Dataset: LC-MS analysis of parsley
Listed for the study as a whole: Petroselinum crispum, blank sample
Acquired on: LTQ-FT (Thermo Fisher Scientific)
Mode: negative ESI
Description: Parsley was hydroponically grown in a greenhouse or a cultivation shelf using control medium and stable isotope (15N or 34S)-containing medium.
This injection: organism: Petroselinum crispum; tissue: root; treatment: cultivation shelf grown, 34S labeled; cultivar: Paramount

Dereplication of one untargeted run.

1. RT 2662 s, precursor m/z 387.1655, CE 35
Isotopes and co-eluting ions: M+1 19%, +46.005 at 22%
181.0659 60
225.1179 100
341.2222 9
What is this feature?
Formula C20H25FN4OS ([M-H]-), rings plus double bonds: 10. No structure assigned.
Peaks: 225.1179 = C10H17N4S-; 181.0659 = C13H9O-

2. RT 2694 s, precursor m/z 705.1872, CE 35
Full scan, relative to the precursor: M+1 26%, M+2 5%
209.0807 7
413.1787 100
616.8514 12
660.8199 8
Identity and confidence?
Formula only (level 4): C28H33F3N4O14, [M-H]-.

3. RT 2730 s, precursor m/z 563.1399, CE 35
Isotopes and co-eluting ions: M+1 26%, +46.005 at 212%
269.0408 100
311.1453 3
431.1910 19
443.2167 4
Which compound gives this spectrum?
Composition C26H27O14-; not identified further.
Ranked candidates for C26H28O14 [M-H]-: Apiin, O=c1cc(-c2ccc(O)cc2)oc2cc(OC3OC(CO)C(O)C(O)C3OC3OCC(O)(CO)C3O)cc(O)c12, p=0.13; O=c1cc(-c2ccc(O)cc2)oc2cc(OC3OC(CO)C(OC4OCC(O)(CO)C4O)C(O)C3O)cc(O)c12, p=0.04; O=c1cc(-c2ccc(OC3OC(CO)C(OC4OC(CO)C(O)C4O)C(O)C3O)cc2)oc2cc(O)cc(O)c12, p=0.04; other, p=0.79

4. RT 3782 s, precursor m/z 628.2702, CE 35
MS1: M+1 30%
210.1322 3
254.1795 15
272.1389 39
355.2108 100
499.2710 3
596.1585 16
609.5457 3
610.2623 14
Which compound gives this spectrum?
Formula only (level 4): C30H37F2N7O6, [M-H]-.
Peaks: 610.2623 = C30H34F2N7O5-
